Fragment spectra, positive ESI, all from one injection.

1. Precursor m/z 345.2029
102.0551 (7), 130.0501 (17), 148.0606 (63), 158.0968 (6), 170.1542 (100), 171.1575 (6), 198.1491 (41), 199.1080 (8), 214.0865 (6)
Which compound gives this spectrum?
Likely formula C16H28N2O6 ([M+H]+, ion C16H29N2O6+). tR 3.5 min.
Structure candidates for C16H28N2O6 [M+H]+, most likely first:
CCCCCCCC(=O)NC(C)C(=O)NC(CCC(=O)O)C(=O)O (in silico): 0.06
CCCCCC(=O)NC(C(=O)NC(CCC(=O)O)C(=O)O)C(C)C (in silico): 0.04
something else: 0.90
Peaks:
102.0551 = C4H8NO2+
130.0501 = C5H8NO3+
148.0606 = C5H10NO4+
158.0968 = C11H12N+
170.1542 = C10H20NO+
198.1491 = C11H20NO2+
199.1080 = C9H15N2O3+
214.0865 = C13H12NO2+

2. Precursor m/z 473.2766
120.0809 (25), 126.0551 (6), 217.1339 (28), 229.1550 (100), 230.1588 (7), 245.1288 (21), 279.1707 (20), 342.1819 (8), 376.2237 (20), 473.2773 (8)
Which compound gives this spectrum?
Likely formula C25H36N4O5 ([M+H]+, ion C25H37N4O5+). Likely class: Polypeptides. tR 3.3 min.
Peaks:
126.0551 = C6H8NO2+
217.1339 = C13H17N2O+
229.1550 = C11H21N2O3+
245.1288 = C14H17N2O2+
279.1707 = C15H23N2O3+
342.1819 = C19H24N3O3+
376.2237 = C20H30N3O4+ loss of C5H7NO
473.2773 = C25H37N4O5+ precursor

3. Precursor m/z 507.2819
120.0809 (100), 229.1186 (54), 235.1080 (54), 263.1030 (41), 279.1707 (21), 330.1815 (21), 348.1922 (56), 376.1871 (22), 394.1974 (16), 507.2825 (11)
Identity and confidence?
Likely formula C25H38N4O7 ([M+H]+, ion C25H39N4O7+). Likely class: Polypeptides. tR 3.5 min.
Peaks:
229.1186 = C10H17N2O4+
235.1080 = C12H15N2O3+
263.1030 = C13H15N2O4+
279.1707 = C15H23N2O3+
330.1815 = C18H24N3O3+
348.1922 = C18H26N3O4+
376.1871 = C19H26N3O5+
394.1974 = C19H28N3O6+
507.2825 = C25H39N4O7+ precursor

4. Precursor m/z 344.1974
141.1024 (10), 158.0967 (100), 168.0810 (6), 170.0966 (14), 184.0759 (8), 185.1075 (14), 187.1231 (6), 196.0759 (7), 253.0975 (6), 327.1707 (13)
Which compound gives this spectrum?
Likely formula C19H25N3O3 ([M+H]+, ion C19H26N3O3+). Likely class: Carboxylic acids and derivatives. tR 3.5 min.
Structure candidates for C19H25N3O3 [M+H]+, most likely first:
CCC(C)C(NC(=O)C1Cc2c([nH]c3ccccc23)C(C)N1)C(=O)O (in silico): 0.11
CC(C)CC(NC(=O)C1Cc2c([nH]c3ccccc23)C(C)N1)C(=O)O (in silico): 0.03
something else: 0.86
Peaks:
141.1024 = C7H13N2O+
158.0967 = C11H12N+
168.0810 = C12H10N+
170.0966 = C12H12N+
184.0759 = C12H10NO+
185.1075 = C12H13N2+
187.1231 = C12H15N2+
196.0759 = C13H10NO+
327.1707 = C19H23N2O3+ loss of NH3

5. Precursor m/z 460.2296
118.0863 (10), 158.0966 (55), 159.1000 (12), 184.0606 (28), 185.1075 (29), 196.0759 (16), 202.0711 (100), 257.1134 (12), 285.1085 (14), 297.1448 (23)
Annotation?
Likely formula C20H33N3O9 ([M+H]+, ion C20H34N3O9+). Likely class: Carboxylic acids and derivatives. tR 3.3 min.
Peaks:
118.0863 = C5H12NO2+
158.0966 = C11H12N+
184.0606 = C8H10NO4+
185.1075 = C12H13N2+
196.0759 = C13H10NO+
202.0711 = C8H12NO5+
257.1134 = C11H17N2O5+
285.1085 = C12H17N2O6+
297.1448 = C14H21N2O5+

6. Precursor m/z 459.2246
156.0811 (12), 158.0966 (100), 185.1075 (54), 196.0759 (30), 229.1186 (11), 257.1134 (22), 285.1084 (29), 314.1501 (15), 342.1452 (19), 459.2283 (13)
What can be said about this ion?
Likely formula C23H30N4O6 ([M+H]+, ion C23H31N4O6+). Likely class: Carboxylic acids and derivatives. tR 3.3 min.
Peaks:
156.0811 = C11H10N+
158.0966 = C11H12N+
185.1075 = C12H13N2+
196.0759 = C13H10NO+
229.1186 = C10H17N2O4+
257.1134 = C11H17N2O5+
285.1084 = C12H17N2O6+
314.1501 = C17H20N3O3+
342.1452 = C18H20N3O4+
459.2283 = C23H31N4O6+ precursor

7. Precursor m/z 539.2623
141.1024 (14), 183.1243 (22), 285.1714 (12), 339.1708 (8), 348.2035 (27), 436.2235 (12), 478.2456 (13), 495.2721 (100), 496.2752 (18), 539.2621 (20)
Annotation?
Likely formula C27H34N6O6 ([M+H]+, ion C27H35N6O6+). Likely class: Carboxylic acids and derivatives. tR 3.5 min.
Peaks:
141.1024 = C7H13N2O+
183.1243 = C8H15N4O+
285.1714 = C16H21N4O+
339.1708 = C20H23N2O3+
348.2035 = C17H26N5O3+
436.2235 = C25H30N3O4+
478.2456 = C26H32N5O4+ loss of CH3NO2
495.2721 = C26H35N6O4+ loss of CO2
539.2621 = C27H35N6O6+ precursor

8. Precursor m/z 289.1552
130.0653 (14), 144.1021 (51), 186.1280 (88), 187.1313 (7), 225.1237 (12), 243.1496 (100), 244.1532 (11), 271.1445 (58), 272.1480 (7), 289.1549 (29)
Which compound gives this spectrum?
Composition C16H21N2O3+; not identified further. tR 3.2 min.
Peaks:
130.0653 = C9H8N+
144.1021 = C7H14NO2+
186.1280 = C13H16N+
225.1237 = C11H17N2O3+ loss of C5H4
243.1496 = C15H19N2O+ loss of CH2O2
271.1445 = C16H19N2O2+ loss of H2O
289.1549 = C16H21N2O3+ precursor

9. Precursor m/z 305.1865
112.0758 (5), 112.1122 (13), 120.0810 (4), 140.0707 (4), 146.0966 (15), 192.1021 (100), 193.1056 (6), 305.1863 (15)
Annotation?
Likely formula C17H24N2O3 ([M+H]+, ion C17H25N2O3+). Likely class: Carboxylic acids and derivatives. tR 3.3 min.
Peaks:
112.0758 = C6H10NO+
112.1122 = C7H14N+
140.0707 = C7H10NO2+
146.0966 = C10H12N+
192.1021 = C11H14NO2+
305.1863 = C17H25N2O3+ precursor

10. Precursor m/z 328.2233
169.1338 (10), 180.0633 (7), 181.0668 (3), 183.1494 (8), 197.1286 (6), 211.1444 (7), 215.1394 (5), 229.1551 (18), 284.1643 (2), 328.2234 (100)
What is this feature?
Likely formula C16H29N3O4 ([M+H]+, ion C16H30N3O4+). tR 3.2 min.
Structure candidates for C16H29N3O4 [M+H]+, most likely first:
Diprotin B, CC(C)CC(NC(=O)C1CCCN1C(=O)C(N)C(C)C)C(=O)O: 0.19
CCC(C)C(NC(=O)C1CCCN1C(=O)C(N)C(C)C)C(=O)O: 0.09
something else: 0.72
Peaks:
169.1338 = C9H17N2O+
183.1494 = C10H19N2O+
197.1286 = C10H17N2O2+
211.1444 = C11H19N2O2+
215.1394 = C10H19N2O3+
229.1551 = C11H21N2O3+ loss of C5H9NO
328.2234 = C16H30N3O4+ precursor

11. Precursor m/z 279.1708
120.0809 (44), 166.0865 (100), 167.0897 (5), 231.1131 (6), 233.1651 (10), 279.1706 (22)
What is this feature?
Composition C15H23N2O3+; not identified further. Likely class: Carboxylic acids and derivatives. tR 3.2 min.
Peaks:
166.0865 = C9H12NO2+
231.1131 = C13H15N2O2+ loss of C2H8O
233.1651 = C14H21N2O+ loss of CH2O2
279.1706 = C15H23N2O3+ precursor

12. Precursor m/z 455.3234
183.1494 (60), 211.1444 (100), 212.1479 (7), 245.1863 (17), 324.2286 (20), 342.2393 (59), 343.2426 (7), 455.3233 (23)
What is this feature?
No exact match. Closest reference: diprotin A, CCC(C)C(N)C(=O)N1CCCC1C(=O)NC(C(=O)O)C(C)CC ([M+H]+ 342.2387), shifted by +113.0841 (+C6H11NO). So [M+H]+ of C23H42N4O5. The scaffold is a hypothesis. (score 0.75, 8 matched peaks). tR 3.6 min.
Peaks:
183.1494 = C10H19N2O+
211.1444 = C11H19N2O2+
245.1863 = C12H25N2O3+
324.2286 = C17H30N3O3+
342.2393 = C17H32N3O4+
455.3233 = C23H43N4O5+ precursor

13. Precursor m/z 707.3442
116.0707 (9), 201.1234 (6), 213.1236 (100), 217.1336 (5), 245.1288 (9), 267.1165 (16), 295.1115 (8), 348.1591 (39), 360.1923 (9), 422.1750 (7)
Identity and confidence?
Likely formula C33H50N6O9S ([M+H]+, ion C33H51N6O9S+). Likely class: Polypeptides. tR 3.3 min.
Structure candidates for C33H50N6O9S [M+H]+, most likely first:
CC(C)C(NC(=O)C(N)C(C)O)C(=O)NC(CCS(C)=O)C(=O)NC(Cc1ccccc1)C(=O)N1CCCC1C(=O)N1CCCC1C(=O)O (in silico): 0.11
something else: 0.89
Peaks:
116.0707 = C5H10NO2+
201.1234 = C9H17N2O3+
213.1236 = C10H17N2O3+
217.1336 = C13H17N2O+
245.1288 = C14H17N2O2+
422.1750 = C20H28N3O5S+

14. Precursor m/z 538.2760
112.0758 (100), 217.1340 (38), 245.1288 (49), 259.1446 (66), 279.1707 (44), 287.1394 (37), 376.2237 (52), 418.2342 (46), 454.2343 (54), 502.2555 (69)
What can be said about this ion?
Likely formula C26H39N3O9 ([M+H]+, ion C26H40N3O9+). Likely class: Carboxylic acids and derivatives. tR 3.6 min.
Peaks:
112.0758 = C6H10NO+
217.1340 = C13H17N2O+
245.1288 = C14H17N2O2+
259.1446 = C15H19N2O2+
279.1707 = C15H23N2O3+
287.1394 = C16H19N2O3+
376.2237 = C20H30N3O4+
418.2342 = C22H32N3O5+
454.2343 = C25H32N3O5+ loss of CH8O4
502.2555 = C26H36N3O7+ loss of 2 H2O

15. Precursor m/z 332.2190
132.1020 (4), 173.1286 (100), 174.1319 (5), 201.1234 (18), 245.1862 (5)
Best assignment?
Likely formula C15H29N3O5 ([M+H]+, ion C15H30N3O5+). Likely class: Carboxylic acids and derivatives. tR 3.3 min.
Structure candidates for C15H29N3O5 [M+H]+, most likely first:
Ser-Leu-Leu, CC(C)CC(NC(=O)C(CC(C)C)NC(=O)C(N)CO)C(=O)O: 0.23
Ser-Leu-Ile, CCC(C)C(NC(=O)C(CC(C)C)NC(=O)C(N)CO)C(=O)O: 0.09
Ser-Ile-Leu, CCC(C)C(NC(=O)C(N)CO)C(=O)NC(CC(C)C)C(=O)O: 0.07
Ser-Ile-Ile, CCC(C)C(NC(=O)C(NC(=O)C(N)CO)C(C)CC)C(=O)O: 0.05
something else: 0.56
Peaks:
132.1020 = C6H14NO2+
173.1286 = C8H17N2O2+
201.1234 = C9H17N2O3+
245.1862 = C12H25N2O3+ loss of C3H5NO2

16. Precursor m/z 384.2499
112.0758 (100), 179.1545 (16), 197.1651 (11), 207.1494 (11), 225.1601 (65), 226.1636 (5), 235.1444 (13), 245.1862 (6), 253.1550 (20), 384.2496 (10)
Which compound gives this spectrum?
Composition C19H34N3O5+; not identified further. Likely class: Carboxylic acids and derivatives. tR 3.2 min.
Peaks:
112.0758 = C6H10NO+
179.1545 = C11H19N2+
197.1651 = C11H21N2O+
207.1494 = C12H19N2O+
225.1601 = C12H21N2O2+
235.1444 = C13H19N2O2+
245.1862 = C12H25N2O3+
253.1550 = C13H21N2O3+
384.2496 = C19H34N3O5+ precursor

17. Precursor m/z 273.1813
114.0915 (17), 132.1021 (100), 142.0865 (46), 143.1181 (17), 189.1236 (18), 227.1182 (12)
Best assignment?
Likely formula C13H24N2O4 ([M+H]+, ion C13H25N2O4+). Likely class: Carboxylic acids and derivatives. tR 3.6 min.
Peaks:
114.0915 = C6H12NO+
132.1021 = C6H14NO2+
142.0865 = C7H12NO2+
143.1181 = C7H15N2O+
189.1236 = C8H17N2O3+ loss of C5H8O

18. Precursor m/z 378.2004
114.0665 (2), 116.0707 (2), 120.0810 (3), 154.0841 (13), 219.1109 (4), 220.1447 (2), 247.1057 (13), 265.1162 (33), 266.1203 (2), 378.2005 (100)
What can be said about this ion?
Likely formula C17H29N3O5 ([M+Na]+, ion C17H29N3NaO5+). tR 3.4 min.
Structure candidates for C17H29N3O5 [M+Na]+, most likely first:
CC(C)CC(NC(=O)C(CC(C)C)NC(=O)C1CCC(=O)N1)C(=O)O (in silico): 0.05
CCC(C)C(NC(=O)C1CCC(=O)N1)C(=O)NC(CC(C)C)C(=O)O (in silico): 0.04
CCC(C)C(NC(=O)C(NC(=O)C1CCC(=O)N1)C(C)CC)C(=O)O (in silico): 0.03
CCC(C)C(NC(=O)C(CC(C)C)NC(=O)C1CCC(=O)N1)C(=O)O (in silico): 0.03
something else: 0.85
Peaks:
114.0665 = C4H8N3O+
116.0707 = C5H10NO2+
154.0841 = C6H13NNaO2+
219.1109 = C10H16N2NaO2+
220.1447 = C12H18N3O+
247.1057 = C11H16N2NaO3+
265.1162 = C11H18N2NaO4+
378.2005 = C17H29N3NaO5+ precursor

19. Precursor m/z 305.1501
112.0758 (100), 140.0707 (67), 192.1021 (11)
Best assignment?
Likely formula C16H20N2O4 ([M+H]+, ion C16H21N2O4+). Likely class: Carboxylic acids and derivatives. tR 3.2 min.
Structure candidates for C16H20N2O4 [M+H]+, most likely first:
CC(=O)N1CCCC1C(=O)NC(Cc1ccccc1)C(=O)O: 0.28
CC(=O)NC(Cc1ccccc1)C(=O)N1CCCC1C(=O)O: 0.06
something else: 0.66
Peaks:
112.0758 = C6H10NO+
140.0707 = C7H10NO2+
192.1021 = C11H14NO2+

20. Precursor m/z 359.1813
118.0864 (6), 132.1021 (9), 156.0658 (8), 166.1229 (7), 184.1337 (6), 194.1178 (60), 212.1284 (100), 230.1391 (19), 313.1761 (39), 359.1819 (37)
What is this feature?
Likely formula C16H26N2O7 ([M+H]+, ion C16H27N2O7+). Likely class: Carboxylic acids and derivatives. tR 3.5 min.
Peaks:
118.0864 = C5H12NO2+
132.1021 = C6H14NO2+
156.0658 = C7H10NO3+
166.1229 = C10H16NO+
184.1337 = C10H18NO2+
194.1178 = C11H16NO2+
212.1284 = C11H18NO3+
230.1391 = C11H20NO4+
313.1761 = C15H25N2O5+ loss of CH2O2
359.1819 = C16H27N2O7+ precursor

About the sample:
Sample origin: Rhodococcus sp. OK519
Instrument: Q Exactive
Medium: R2A
Strain: Rhodococcus sp. OK519
Extract: methanol-water (1:1)
Material: culture supernatant
Method: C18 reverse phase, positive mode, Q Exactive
Data set: Populus trees 153 microbial isolates
Tags: Populus tree, Plant-microbiome
